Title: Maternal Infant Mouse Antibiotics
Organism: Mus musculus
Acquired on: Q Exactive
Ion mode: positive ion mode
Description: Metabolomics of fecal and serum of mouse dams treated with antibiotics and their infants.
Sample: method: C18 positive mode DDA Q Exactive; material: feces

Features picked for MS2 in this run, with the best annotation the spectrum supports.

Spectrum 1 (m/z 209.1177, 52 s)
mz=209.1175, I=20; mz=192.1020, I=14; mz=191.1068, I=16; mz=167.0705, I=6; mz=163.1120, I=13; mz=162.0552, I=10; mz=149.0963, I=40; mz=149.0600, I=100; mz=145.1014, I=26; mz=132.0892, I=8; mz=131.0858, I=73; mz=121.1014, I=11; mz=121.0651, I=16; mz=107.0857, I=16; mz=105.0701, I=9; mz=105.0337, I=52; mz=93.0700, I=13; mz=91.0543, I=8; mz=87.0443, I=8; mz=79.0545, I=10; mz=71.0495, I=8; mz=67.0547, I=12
The ion is C12H17O3+. (p = 0.99).
Fragment ions: m/z 67.0547 C5H7+ | m/z 71.0495 C4H7O+ | m/z 79.0545 C6H7+ | m/z 87.0443 C4H7O2+ | m/z 91.0543 C7H7+ | m/z 93.0700 C7H9+ | m/z 105.0337 C7H5O+ | m/z 105.0701 C8H9+ | m/z 107.0857 C8H11+ | m/z 121.0651 C8H9O+ loss of C4H8O2 | m/z 131.0858 C10H11+ loss of C2H6O3 | m/z 145.1014 C11H13+ loss of CH2O2 + H2O | m/z 149.0600 C9H9O2+ loss of C3H8O | m/z 149.0963 C10H13O+ loss of C2H4O2 | m/z 163.1120 C11H15O+ loss of CH2O2 | m/z 167.0705 C9H11O3+ loss of C3H6 | m/z 191.1068 C12H15O2+ loss of H2O | m/z 209.1175 precursor

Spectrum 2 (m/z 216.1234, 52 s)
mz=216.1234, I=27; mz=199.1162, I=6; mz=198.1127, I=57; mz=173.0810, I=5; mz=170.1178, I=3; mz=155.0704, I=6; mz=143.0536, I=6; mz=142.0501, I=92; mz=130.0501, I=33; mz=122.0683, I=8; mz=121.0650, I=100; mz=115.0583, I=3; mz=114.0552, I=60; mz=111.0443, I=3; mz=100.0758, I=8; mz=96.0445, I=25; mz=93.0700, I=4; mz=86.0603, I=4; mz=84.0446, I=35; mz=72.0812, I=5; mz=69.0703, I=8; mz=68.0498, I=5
Ion C10H18NO4+, likely [M+H]+ of C10H17NO4; structure open. (p = 0.98).
Fragment ions: m/z 68.0498 C4H6N+ | m/z 69.0703 C5H9+ | m/z 72.0812 C4H10N+ | m/z 84.0446 C4H6NO+ | m/z 93.0700 C7H9+ | m/z 96.0445 C5H6NO+ | m/z 100.0758 C5H10NO+ | m/z 114.0552 C5H8NO2+ | m/z 121.0650 C8H9O+ loss of C2H9NO3 | m/z 130.0501 C5H8NO3+ loss of C5H10O | m/z 142.0501 C6H8NO3+ loss of C4H10O | m/z 155.0704 C8H11O3+ loss of C2H7NO | m/z 173.0810 C8H13O4+ loss of C2H5N | m/z 198.1127 C10H16NO3+ loss of H2O | m/z 216.1234 precursor
Structure candidates for C10H17NO4 [M+H]+, most likely first: CC(C)(O)CCN1C(=O)CCC1C(=O)O, p=0.42 | something else, p=0.58

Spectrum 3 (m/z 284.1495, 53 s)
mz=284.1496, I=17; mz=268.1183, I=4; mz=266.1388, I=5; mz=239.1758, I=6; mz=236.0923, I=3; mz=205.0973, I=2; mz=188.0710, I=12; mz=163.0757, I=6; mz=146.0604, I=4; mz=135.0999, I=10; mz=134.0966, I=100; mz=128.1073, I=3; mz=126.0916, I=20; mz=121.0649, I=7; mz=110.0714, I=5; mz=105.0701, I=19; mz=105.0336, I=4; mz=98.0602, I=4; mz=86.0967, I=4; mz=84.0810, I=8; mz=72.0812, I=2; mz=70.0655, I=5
Ion C14H22NO5+, likely [M+H]+ of C14H21NO5; structure open. (p = 0.73).
Fragment ions: m/z 70.0655 C4H8N+ | m/z 84.0810 C5H10N+ | m/z 86.0967 C5H12N+ | m/z 105.0701 C8H9+ | m/z 121.0649 C8H9O+ | m/z 126.0916 C7H12NO+ | m/z 134.0966 C9H12N+ | m/z 146.0604 C9H8NO+ | m/z 163.0757 C10H11O2+ | m/z 188.0710 C11H10NO2+ loss of C3H12O3 | m/z 266.1388 C14H20NO4+ loss of H2O | m/z 284.1496 precursor

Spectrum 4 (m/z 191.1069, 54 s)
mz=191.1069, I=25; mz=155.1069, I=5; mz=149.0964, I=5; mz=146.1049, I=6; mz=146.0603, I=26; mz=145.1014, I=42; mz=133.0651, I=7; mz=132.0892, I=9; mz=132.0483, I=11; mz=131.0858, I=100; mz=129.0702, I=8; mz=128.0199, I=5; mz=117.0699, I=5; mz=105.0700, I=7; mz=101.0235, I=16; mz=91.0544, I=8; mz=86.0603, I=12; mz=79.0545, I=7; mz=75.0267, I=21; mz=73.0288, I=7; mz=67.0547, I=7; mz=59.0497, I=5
The ion is C12H15O2+. (p = 1.00).
Fragment ions: m/z 59.0497 C3H7O+ | m/z 67.0547 C5H7+ | m/z 73.0288 C3H5O2+ | m/z 79.0545 C6H7+ | m/z 91.0544 C7H7+ | m/z 105.0700 C8H9+ loss of C4H6O2 | m/z 117.0699 C9H9+ loss of C3H6O2 | m/z 129.0702 C10H9+ loss of C2H6O2 | m/z 131.0858 C10H11+ loss of C2H4O2 | m/z 133.0651 C9H9O+ loss of C3H6O | m/z 145.1014 C11H13+ loss of CH2O2 | m/z 149.0964 C10H13O+ loss of C2H2O | m/z 191.1069 precursor

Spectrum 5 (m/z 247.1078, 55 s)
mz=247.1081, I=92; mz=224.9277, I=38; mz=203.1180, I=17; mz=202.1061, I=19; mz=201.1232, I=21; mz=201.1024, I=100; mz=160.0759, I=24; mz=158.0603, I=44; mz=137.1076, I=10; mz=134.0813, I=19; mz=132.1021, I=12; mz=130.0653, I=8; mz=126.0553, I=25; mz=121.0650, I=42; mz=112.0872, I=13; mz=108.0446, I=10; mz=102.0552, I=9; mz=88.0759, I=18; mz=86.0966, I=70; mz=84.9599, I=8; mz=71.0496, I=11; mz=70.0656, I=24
Ion C13H15N2O3+, likely [M+H]+ of C13H14N2O3; structure open. (p = 0.75).
Fragment ions: m/z 70.0656 C4H8N+ | m/z 71.0496 C4H7O+ | m/z 88.0759 C4H10NO+ | m/z 102.0552 C4H8NO2+ | m/z 108.0446 C6H6NO+ | m/z 121.0650 C8H9O+ | m/z 126.0553 C6H8NO2+ | m/z 130.0653 C9H8N+ | m/z 158.0603 C10H8NO+ loss of C3H7NO2 | m/z 160.0759 C10H10NO+ loss of C3H5NO2 | m/z 201.1024 C12H13N2O+ loss of CH2O2 | m/z 203.1180 C12H15N2O+ loss of CO2 | m/z 247.1081 precursor
